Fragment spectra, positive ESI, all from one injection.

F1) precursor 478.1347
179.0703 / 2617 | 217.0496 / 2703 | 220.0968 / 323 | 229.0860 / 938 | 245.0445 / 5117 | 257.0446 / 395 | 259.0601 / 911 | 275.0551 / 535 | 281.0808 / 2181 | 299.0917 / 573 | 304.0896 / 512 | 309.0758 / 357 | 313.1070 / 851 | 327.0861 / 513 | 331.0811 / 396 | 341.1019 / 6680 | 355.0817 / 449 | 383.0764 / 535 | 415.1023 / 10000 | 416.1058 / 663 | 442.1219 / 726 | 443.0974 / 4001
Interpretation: C22H24NO11+; most likely C22H20O11 as [M+NH4]+. No structure assigned. RT 2010 s.
Fragment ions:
  m/z 179.0703 C10H11O3+
  m/z 217.0496 C12H9O4+
  m/z 229.0860 C14H13O3+
  m/z 245.0445 C13H9O5+
  m/z 259.0601 C14H11O5+
  m/z 275.0551 C14H11O6+
  m/z 281.0808 C17H13O4+
  m/z 299.0917 C17H15O5+
  m/z 313.1070 C18H17O5+
  m/z 341.1019 C19H17O6+
  m/z 355.0817 C19H15O7+
  m/z 383.0764 C20H15O8+ loss of C2H9NO3
  m/z 415.1023 C21H19O9+ loss of CH5NO2
  m/z 443.0974 C22H19O10+ loss of H2O + NH3

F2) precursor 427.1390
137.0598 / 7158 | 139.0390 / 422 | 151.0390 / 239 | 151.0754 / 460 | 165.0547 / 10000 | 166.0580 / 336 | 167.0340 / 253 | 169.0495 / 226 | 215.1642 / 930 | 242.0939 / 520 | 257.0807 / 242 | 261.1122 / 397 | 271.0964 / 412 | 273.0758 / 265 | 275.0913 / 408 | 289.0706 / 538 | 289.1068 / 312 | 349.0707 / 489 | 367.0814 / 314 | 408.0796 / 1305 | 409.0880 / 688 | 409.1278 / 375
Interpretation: C23H23O8+; most likely C23H22O8 as [M+H]+. No structure assigned. RT 2011 s.
Fragment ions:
  m/z 137.0598 C8H9O2+
  m/z 139.0390 C7H7O3+
  m/z 151.0754 C9H11O2+
  m/z 165.0547 C9H9O3+
  m/z 275.0913 C15H15O5+
  m/z 289.0706 C15H13O6+
  m/z 349.0707 C20H13O6+ loss of C3H10O2

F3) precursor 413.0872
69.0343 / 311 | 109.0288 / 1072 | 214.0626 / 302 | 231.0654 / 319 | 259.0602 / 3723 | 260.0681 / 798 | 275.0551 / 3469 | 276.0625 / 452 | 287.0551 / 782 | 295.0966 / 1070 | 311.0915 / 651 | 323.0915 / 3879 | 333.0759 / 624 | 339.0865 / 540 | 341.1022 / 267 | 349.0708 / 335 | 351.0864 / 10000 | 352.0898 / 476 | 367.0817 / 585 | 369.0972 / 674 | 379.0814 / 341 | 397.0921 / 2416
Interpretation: Composition C21H17O9+; not identified further. RT 2058 s.
Fragment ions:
  m/z 109.0288 C6H5O2+
  m/z 259.0602 C14H11O5+
  m/z 275.0551 C14H11O6+
  m/z 287.0551 C15H11O6+
  m/z 295.0966 C18H15O4+
  m/z 311.0915 C18H15O5+
  m/z 323.0915 C19H15O5+ loss of C2H2O4
  m/z 333.0759 C20H13O5+ loss of CH4O4
  m/z 339.0865 C19H15O6+ loss of C2H2O3
  m/z 351.0864 C20H15O6+ loss of CH2O3
  m/z 367.0817 C20H15O7+ loss of CH2O2
  m/z 369.0972 C20H17O7+ loss of CO2

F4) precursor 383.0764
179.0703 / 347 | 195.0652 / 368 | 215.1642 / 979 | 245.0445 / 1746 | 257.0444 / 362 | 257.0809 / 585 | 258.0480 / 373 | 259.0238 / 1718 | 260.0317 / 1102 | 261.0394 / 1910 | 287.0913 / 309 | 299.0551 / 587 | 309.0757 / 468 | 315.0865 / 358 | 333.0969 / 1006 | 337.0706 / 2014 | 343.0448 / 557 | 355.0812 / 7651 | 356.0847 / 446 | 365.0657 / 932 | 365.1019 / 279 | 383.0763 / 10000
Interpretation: C20H15O8+; most likely C20H14O8 as [M+H]+. No structure assigned. RT 2000 s.
Fragment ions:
  m/z 245.0445 C13H9O5+
  m/z 257.0444 C14H9O5+
  m/z 259.0238 C13H7O6+
  m/z 260.0317 C13H8O6+•
  m/z 261.0394 C13H9O6+
  m/z 299.0551 C16H11O6+ loss of C4H4O2
  m/z 309.0757 C18H13O5+ loss of C2H2O3
  m/z 337.0706 C19H13O6+ loss of CH2O2
  m/z 343.0448 C17H11O8+ loss of C3H4
  m/z 355.0812 C19H15O7+ loss of CO
  m/z 365.0657 C20H13O7+ loss of H2O
  m/z 383.0763 C20H15O8+ precursor

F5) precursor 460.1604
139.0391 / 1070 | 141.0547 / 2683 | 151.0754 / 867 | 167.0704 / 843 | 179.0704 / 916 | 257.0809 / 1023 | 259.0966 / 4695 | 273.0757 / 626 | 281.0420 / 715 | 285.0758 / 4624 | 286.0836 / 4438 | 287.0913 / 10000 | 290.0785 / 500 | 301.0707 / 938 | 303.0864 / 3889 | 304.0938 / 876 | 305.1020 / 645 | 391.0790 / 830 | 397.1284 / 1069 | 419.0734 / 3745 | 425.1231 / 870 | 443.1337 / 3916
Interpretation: C23H26NO9+; most likely C23H22O9 as [M+NH4]+. No structure assigned. RT 2013 s.
Fragment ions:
  m/z 139.0391 C7H7O3+
  m/z 141.0547 C7H9O3+
  m/z 151.0754 C9H11O2+
  m/z 167.0704 C9H11O3+
  m/z 179.0704 C10H11O3+
  m/z 257.0809 C15H13O4+
  m/z 259.0966 C15H15O4+
  m/z 273.0757 C15H13O5+
  m/z 285.0758 C16H13O5+
  m/z 286.0836 C16H14O5+•
  m/z 287.0913 C16H15O5+
  m/z 301.0707 C16H13O6+
  m/z 303.0864 C16H15O6+
  m/z 305.1020 C16H17O6+
  m/z 397.1284 C22H21O7+ loss of CH5NO2
  m/z 425.1231 C23H21O8+ loss of H2O + NH3
  m/z 443.1337 C23H23O9+ loss of NH3

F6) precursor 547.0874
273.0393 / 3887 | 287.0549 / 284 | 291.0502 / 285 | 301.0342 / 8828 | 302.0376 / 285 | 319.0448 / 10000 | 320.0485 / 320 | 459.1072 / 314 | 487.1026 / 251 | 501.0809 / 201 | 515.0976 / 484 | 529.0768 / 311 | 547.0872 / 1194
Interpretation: C28H19O12+; most likely C28H18O12 as [M+H]+. No structure assigned. RT 2048 s.
Fragment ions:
  m/z 273.0393 C14H9O6+
  m/z 301.0342 C15H9O7+
  m/z 319.0448 C15H11O8+
  m/z 547.0872 C28H19O12+ precursor

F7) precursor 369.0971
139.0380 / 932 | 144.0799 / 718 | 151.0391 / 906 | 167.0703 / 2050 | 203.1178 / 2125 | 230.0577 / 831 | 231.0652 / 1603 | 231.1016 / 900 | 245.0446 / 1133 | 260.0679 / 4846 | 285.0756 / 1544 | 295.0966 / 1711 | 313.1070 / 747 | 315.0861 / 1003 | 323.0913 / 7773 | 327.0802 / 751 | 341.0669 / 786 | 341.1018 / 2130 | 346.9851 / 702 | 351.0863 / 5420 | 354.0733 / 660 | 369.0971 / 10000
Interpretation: C20H17O7+; most likely C20H16O7 as [M+H]+. No structure assigned. RT 2000 s.
Fragment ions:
  m/z 151.0391 C8H7O3+
  m/z 167.0703 C9H11O3+
  m/z 230.0577 C13H10O4+•
  m/z 231.0652 C13H11O4+
  m/z 245.0446 C13H9O5+
  m/z 260.0679 C14H12O5+•
  m/z 295.0966 C18H15O4+ loss of C2H2O3
  m/z 313.1070 C18H17O5+ loss of C2O2
  m/z 323.0913 C19H15O5+ loss of CH2O2
  m/z 341.0669 C18H13O7+ loss of C2H4
  m/z 351.0863 C20H15O6+ loss of H2O
  m/z 369.0971 C20H17O7+ precursor

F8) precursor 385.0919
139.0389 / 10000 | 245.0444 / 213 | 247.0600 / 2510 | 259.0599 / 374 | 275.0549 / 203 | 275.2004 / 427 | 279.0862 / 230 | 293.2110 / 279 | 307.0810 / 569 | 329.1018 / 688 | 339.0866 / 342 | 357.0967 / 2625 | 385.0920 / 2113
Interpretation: C20H17O8+; most likely C20H16O8 as [M+H]+. No structure assigned. RT 2033 s.
Chance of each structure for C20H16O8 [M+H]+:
  O=c1c(O)cccc2c(C3Oc4cc(O)cc(O)c4CC3O)cc(O)c(O)c12 0.46
  other 0.54
Fragment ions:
  m/z 139.0389 C7H7O3+
  m/z 247.0600 C13H11O5+
  m/z 385.0920 C20H17O8+ precursor

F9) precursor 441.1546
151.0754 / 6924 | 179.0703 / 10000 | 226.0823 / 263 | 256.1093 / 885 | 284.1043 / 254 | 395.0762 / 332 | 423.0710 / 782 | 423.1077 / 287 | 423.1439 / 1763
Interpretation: Level 4: C18H17FN10O3 | [M+H]+. RT 2045 s.
Fragment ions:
  m/z 151.0754 C9H11O2+
  m/z 423.1439 C18H16FN10O2+ loss of H2O

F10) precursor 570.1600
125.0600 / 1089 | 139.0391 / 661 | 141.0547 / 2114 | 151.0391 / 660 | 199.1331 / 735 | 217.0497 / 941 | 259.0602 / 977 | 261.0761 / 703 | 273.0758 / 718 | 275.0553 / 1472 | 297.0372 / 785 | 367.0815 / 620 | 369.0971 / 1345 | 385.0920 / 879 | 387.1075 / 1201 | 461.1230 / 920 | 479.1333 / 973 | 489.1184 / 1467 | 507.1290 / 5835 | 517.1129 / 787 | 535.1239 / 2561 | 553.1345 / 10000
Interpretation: C28H28NO12+; most likely C28H24O12 as [M+NH4]+. No structure assigned. RT 1985 s.
Fragment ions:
  m/z 125.0600 C7H9O2+
  m/z 139.0391 C7H7O3+
  m/z 141.0547 C7H9O3+
  m/z 151.0391 C8H7O3+
  m/z 199.1331 C11H19O3+
  m/z 217.0497 C12H9O4+
  m/z 259.0602 C14H11O5+
  m/z 261.0761 C14H13O5+
  m/z 273.0758 C15H13O5+
  m/z 275.0553 C14H11O6+
  m/z 367.0815 C20H15O7+
  m/z 369.0971 C20H17O7+
  m/z 385.0920 C20H17O8+
  m/z 387.1075 C20H19O8+
  m/z 461.1230 C26H21O8+
  m/z 489.1184 C27H21O9+ loss of CH7NO3
  m/z 507.1290 C27H23O10+ loss of CH5NO2
  m/z 517.1129 C28H21O10+ loss of 2 H2O + NH3
  m/z 535.1239 C28H23O11+ loss of H2O + NH3
  m/z 553.1345 C28H25O12+ loss of NH3

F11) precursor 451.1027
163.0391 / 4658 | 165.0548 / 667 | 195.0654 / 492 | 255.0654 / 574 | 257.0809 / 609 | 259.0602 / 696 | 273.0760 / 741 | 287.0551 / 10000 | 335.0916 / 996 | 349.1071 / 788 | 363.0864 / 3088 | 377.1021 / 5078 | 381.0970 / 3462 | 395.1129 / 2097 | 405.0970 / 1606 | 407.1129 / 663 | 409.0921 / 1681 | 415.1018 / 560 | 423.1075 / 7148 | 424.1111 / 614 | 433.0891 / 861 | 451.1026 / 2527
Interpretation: Composition C24H19O9+; not identified further. RT 1977 s.
Fragment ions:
  m/z 163.0391 C9H7O3+
  m/z 165.0548 C9H9O3+
  m/z 195.0654 C10H11O4+
  m/z 255.0654 C15H11O4+
  m/z 257.0809 C15H13O4+
  m/z 259.0602 C14H11O5+
  m/z 273.0760 C15H13O5+
  m/z 287.0551 C15H11O6+
  m/z 335.0916 C20H15O5+
  m/z 349.1071 C21H17O5+
  m/z 363.0864 C21H15O6+ loss of C3H4O3
  m/z 377.1021 C22H17O6+ loss of C2H2O3
  m/z 381.0970 C21H17O7+ loss of C3H2O2
  m/z 395.1129 C22H19O7+ loss of C2O2
  m/z 405.0970 C23H17O7+ loss of CH2O2
  m/z 407.1129 C23H19O7+ loss of CO2
  m/z 409.0921 C22H17O8+ loss of C2H2O
  m/z 423.1075 C23H19O8+ loss of CO
  m/z 451.1026 C24H19O9+ precursor

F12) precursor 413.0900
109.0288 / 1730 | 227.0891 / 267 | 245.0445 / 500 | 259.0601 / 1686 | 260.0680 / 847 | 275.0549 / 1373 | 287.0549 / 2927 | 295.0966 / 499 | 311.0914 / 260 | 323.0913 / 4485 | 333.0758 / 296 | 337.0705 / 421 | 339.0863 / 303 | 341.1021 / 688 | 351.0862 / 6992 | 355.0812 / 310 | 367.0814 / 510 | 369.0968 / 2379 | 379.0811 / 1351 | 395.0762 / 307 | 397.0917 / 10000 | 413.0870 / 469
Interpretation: No confident match or formula. RT 1986 s.

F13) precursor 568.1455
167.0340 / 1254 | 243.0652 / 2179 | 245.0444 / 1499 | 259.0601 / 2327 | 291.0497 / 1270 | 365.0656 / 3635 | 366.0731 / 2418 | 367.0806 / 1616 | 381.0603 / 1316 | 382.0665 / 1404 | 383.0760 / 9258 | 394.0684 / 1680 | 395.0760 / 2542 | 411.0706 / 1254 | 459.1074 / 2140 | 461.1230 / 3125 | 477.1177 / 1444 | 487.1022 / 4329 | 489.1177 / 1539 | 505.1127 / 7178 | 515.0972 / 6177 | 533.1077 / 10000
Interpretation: C28H26NO12+; most likely C28H22O12 as [M+NH4]+. No structure assigned. RT 2051 s.
Fragment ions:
  m/z 167.0340 C8H7O4+
  m/z 243.0652 C14H11O4+
  m/z 245.0444 C13H9O5+
  m/z 259.0601 C14H11O5+
  m/z 365.0656 C20H13O7+
  m/z 383.0760 C20H15O8+
  m/z 394.0684 C21H14O8+•
  m/z 459.1074 C26H19O8+
  m/z 461.1230 C26H21O8+
  m/z 515.0972 C28H19O10+ loss of 2 H2O + NH3
  m/z 533.1077 C28H21O11+ loss of H2O + NH3

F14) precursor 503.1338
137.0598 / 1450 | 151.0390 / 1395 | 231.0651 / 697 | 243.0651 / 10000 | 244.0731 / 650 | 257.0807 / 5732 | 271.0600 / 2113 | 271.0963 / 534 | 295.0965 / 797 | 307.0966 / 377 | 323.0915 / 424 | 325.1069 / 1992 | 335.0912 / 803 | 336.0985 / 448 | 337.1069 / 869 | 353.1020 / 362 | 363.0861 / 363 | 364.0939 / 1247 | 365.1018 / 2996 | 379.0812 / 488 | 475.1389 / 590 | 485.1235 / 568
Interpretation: C28H23O9+; most likely C28H22O9 as [M+H]+. No structure assigned. RT 2020 s.
Fragment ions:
  m/z 137.0598 C8H9O2+
  m/z 151.0390 C8H7O3+
  m/z 231.0651 C13H11O4+
  m/z 243.0651 C14H11O4+
  m/z 271.0600 C15H11O5+
  m/z 295.0965 C18H15O4+
  m/z 323.0915 C19H15O5+
  m/z 379.0812 C21H15O7+
  m/z 475.1389 C27H23O8+ loss of CO
  m/z 485.1235 C28H21O8+ loss of H2O

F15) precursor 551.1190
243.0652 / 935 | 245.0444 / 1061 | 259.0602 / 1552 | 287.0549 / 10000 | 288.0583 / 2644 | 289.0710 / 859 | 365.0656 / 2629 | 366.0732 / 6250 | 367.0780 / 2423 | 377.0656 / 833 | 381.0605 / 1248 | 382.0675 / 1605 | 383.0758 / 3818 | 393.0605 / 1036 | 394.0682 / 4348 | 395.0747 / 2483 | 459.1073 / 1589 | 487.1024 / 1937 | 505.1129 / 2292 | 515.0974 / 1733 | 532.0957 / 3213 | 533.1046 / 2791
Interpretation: Composition C28H23O12+; not identified further. RT 2013 s.
Fragment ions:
  m/z 243.0652 C14H11O4+
  m/z 245.0444 C13H9O5+
  m/z 259.0602 C14H11O5+
  m/z 287.0549 C15H11O6+
  m/z 289.0710 C15H13O6+
  m/z 365.0656 C20H13O7+
  m/z 377.0656 C21H13O7+
  m/z 381.0605 C20H13O8+
  m/z 393.0605 C21H13O8+
  m/z 394.0682 C21H14O8+•
  m/z 487.1024 C27H19O9+ loss of CH2O2 + H2O
  m/z 505.1129 C27H21O10+ loss of CH2O2
  m/z 515.0974 C28H19O10+ loss of 2 H2O

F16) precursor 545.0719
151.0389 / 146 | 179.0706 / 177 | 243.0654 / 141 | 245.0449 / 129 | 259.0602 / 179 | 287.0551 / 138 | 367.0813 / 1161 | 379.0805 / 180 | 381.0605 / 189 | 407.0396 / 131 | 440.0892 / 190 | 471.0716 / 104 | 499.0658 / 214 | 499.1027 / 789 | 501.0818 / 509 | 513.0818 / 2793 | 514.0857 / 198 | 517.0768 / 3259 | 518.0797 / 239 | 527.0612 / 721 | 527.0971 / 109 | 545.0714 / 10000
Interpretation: Level 4: C28H17O12+. RT 1999 s.
Fragment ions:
  m/z 151.0389 C8H7O3+
  m/z 381.0605 C20H13O8+
  m/z 499.0658 C27H15O10+ loss of CH2O2
  m/z 501.0818 C27H17O10+ loss of CO2
  m/z 517.0768 C27H17O11+ loss of CO
  m/z 527.0612 C28H15O11+ loss of H2O
  m/z 545.0714 C28H17O12+ precursor

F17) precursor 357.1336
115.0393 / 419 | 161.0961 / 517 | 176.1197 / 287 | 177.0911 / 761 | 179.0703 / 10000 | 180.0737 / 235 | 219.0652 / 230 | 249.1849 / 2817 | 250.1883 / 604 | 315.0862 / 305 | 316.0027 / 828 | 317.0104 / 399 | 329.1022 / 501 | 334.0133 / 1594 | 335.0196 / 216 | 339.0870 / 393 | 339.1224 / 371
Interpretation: Composition C20H21O6+; not identified further. RT 1985 s.
Fragment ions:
  m/z 115.0393 C5H7O3+
  m/z 161.0961 C11H13O+
  m/z 177.0911 C11H13O2+
  m/z 179.0703 C10H11O3+
  m/z 329.1022 C18H17O6+ loss of C2H4

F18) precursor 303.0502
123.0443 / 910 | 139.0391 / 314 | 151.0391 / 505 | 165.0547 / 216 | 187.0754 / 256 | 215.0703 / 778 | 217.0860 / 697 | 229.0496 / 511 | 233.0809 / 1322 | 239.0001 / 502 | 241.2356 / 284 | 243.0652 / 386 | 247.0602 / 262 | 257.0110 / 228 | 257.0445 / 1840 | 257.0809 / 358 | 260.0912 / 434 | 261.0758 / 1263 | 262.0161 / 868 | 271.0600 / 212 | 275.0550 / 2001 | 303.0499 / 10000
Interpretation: Composition C15H11O7+; not identified further. RT 2077 s.
Fragment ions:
  m/z 123.0443 C7H7O2+
  m/z 139.0391 C7H7O3+
  m/z 151.0391 C8H7O3+
  m/z 187.0754 C12H11O2+
  m/z 215.0703 C13H11O3+ loss of C2O4
  m/z 229.0496 C13H9O4+ loss of C2H2O3
  m/z 247.0602 C13H11O5+ loss of C2O2
  m/z 257.0445 C14H9O5+ loss of CH2O2
  m/z 275.0550 C14H11O6+ loss of CO
  m/z 303.0499 C15H11O7+ precursor

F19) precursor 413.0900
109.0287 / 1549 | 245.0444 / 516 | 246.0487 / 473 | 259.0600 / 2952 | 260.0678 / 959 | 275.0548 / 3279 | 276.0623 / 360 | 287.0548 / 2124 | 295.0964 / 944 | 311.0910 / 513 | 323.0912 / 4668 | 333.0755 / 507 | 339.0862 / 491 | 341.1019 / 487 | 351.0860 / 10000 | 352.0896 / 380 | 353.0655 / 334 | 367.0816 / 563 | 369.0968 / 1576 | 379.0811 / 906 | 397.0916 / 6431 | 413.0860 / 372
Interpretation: Not annotated. RT 2042 s.

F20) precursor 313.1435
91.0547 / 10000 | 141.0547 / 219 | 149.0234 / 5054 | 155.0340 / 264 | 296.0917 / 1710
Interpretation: Composition C19H21O4+; not identified further. Class: Benzene and substituted derivatives. RT 1998 s.
Fragment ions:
  m/z 91.0547 C7H7+
  m/z 149.0234 C8H5O3+

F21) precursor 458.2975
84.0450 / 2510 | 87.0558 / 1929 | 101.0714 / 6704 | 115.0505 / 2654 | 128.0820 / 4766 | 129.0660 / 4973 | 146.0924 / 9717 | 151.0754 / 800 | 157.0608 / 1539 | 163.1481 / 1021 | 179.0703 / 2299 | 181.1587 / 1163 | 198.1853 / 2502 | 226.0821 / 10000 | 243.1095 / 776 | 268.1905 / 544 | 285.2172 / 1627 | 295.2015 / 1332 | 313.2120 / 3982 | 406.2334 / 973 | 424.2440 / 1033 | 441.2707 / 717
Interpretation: C21H40N5O6+; most likely C21H39N5O6 as [M+H]+. No structure assigned. Class: Carboxylic acids and derivatives. RT 2044 s.
Chance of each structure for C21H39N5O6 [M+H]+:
  Penicimutalide G, CCCCCCCCCC(O)CC(=O)NC(CC(N)=O)C(=O)NC(CCC(N)=O)C(N)=O 0.51
  other 0.49
Fragment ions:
  m/z 84.0450 C4H6NO+
  m/z 87.0558 C3H7N2O+
  m/z 101.0714 C4H9N2O+
  m/z 115.0505 C4H7N2O2+
  m/z 128.0820 C5H10N3O+
  m/z 129.0660 C5H9N2O2+
  m/z 146.0924 C5H12N3O2+
  m/z 151.0754 C9H11O2+
  m/z 157.0608 C6H9N2O3+
  m/z 163.1481 C12H19+
  m/z 179.0703 C10H11O3+
  m/z 181.1587 C12H21O+
  m/z 198.1853 C12H24NO+
  m/z 226.0821 C9H12N3O4+
  m/z 243.1095 C9H15N4O4+
  m/z 313.2120 C14H27N5O3+•
  m/z 441.2707 C21H37N4O6+ loss of NH3

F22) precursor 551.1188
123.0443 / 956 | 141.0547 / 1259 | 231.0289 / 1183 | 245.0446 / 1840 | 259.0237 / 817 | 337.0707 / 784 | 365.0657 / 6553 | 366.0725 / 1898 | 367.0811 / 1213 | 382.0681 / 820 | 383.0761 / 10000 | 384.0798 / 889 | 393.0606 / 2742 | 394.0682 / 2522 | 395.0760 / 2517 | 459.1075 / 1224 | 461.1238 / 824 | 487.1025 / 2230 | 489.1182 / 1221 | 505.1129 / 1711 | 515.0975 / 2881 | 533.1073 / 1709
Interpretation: C28H23O12+; most likely C28H22O12 as [M+H]+. No structure assigned. RT 2080 s.
Fragment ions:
  m/z 123.0443 C7H7O2+
  m/z 141.0547 C7H9O3+
  m/z 231.0289 C12H7O5+
  m/z 245.0446 C13H9O5+
  m/z 259.0237 C13H7O6+
  m/z 337.0707 C19H13O6+
  m/z 365.0657 C20H13O7+
  m/z 383.0761 C20H15O8+
  m/z 393.0606 C21H13O8+
  m/z 394.0682 C21H14O8+•
  m/z 395.0760 C21H15O8+
  m/z 459.1075 C26H19O8+ loss of C2H4O4
  m/z 461.1238 C26H21O8+ loss of C2H2O4
  m/z 487.1025 C27H19O9+ loss of CH2O2 + H2O
  m/z 489.1182 C27H21O9+ loss of CH2O3
  m/z 505.1129 C27H21O10+ loss of CH2O2
  m/z 515.0975 C28H19O10+ loss of 2 H2O

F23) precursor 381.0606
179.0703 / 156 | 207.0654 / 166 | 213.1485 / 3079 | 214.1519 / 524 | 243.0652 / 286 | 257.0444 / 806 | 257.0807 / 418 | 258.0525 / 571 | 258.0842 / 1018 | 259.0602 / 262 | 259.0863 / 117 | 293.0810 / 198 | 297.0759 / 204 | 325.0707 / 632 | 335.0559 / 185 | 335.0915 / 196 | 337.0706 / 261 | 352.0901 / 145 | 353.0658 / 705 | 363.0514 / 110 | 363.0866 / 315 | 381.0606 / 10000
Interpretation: No confident match or formula. RT 2039 s.

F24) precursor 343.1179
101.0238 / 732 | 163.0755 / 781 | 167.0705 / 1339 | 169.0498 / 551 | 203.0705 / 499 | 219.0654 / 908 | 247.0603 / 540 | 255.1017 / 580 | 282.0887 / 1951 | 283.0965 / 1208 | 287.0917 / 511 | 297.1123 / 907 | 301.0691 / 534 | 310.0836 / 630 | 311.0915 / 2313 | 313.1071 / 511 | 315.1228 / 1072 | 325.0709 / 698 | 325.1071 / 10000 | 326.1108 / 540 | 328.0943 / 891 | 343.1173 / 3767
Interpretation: Composition C19H19O6+; not identified further. RT 1979 s.
Fragment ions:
  m/z 101.0238 C4H5O3+
  m/z 163.0755 C10H11O2+
  m/z 167.0705 C9H11O3+
  m/z 169.0498 C8H9O4+
  m/z 203.0705 C12H11O3+
  m/z 219.0654 C12H11O4+
  m/z 247.0603 C13H11O5+ loss of C6H8O
  m/z 255.1017 C16H15O3+ loss of C3H4O3
  m/z 282.0887 C17H14O4+•
  m/z 283.0965 C17H15O4+ loss of C2H4O2
  m/z 287.0917 C16H15O5+ loss of C3H4O
  m/z 297.1123 C18H17O4+ loss of CH2O2
  m/z 311.0915 C18H15O5+ loss of CH4O
  m/z 313.1071 C18H17O5+ loss of CH2O
  m/z 315.1228 C18H19O5+ loss of CO
  m/z 325.1071 C19H17O5+ loss of H2O
  m/z 343.1173 C19H19O6+ precursor

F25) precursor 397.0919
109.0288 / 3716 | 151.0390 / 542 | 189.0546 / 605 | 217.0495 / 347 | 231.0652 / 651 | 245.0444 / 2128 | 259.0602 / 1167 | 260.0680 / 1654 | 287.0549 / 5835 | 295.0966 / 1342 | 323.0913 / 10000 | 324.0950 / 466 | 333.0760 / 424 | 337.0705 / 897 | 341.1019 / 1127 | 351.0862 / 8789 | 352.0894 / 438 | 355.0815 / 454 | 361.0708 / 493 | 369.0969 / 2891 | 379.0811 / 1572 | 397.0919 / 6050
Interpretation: C21H17O8+; most likely C21H16O8 as [M+H]+. No structure assigned. RT 2035 s.
Chance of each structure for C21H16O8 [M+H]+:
  CC1=CC(=O)C2(O)C(=O)C3=C(O)C(=O)C4=C(Oc5cc(C)cc(O)c5O4)C3(C)C12 0.26
  CC1=CC(=O)C2(O)C(=O)C3=C(O)C(=O)C4=C(Oc5c(O)cc(C)cc5O4)C3(C)C12 0.17
  other 0.57
Fragment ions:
  m/z 109.0288 C6H5O2+
  m/z 151.0390 C8H7O3+
  m/z 189.0546 C11H9O3+
  m/z 231.0652 C13H11O4+
  m/z 245.0444 C13H9O5+
  m/z 259.0602 C14H11O5+
  m/z 260.0680 C14H12O5+•
  m/z 295.0966 C18H15O4+
  m/z 323.0913 C19H15O5+ loss of C2H2O3
  m/z 333.0760 C20H13O5+ loss of CH2O2 + H2O
  m/z 341.1019 C19H17O6+ loss of C2O2
  m/z 351.0862 C20H15O6+ loss of CH2O2
  m/z 355.0815 C19H15O7+ loss of C2H2O
  m/z 361.0708 C21H13O6+ loss of 2 H2O
  m/z 369.0969 C20H17O7+ loss of CO
  m/z 379.0811 C21H15O7+ loss of H2O
  m/z 397.0919 C21H17O8+ precursor

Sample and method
Source: Aspergillus nidulans
Acquired on: Q Exactive
Preparation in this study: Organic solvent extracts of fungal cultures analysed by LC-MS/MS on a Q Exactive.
Sample metadata: genotype: rpdA knockdown; strain: FGSC A4; extract: organic solvent extract
Title: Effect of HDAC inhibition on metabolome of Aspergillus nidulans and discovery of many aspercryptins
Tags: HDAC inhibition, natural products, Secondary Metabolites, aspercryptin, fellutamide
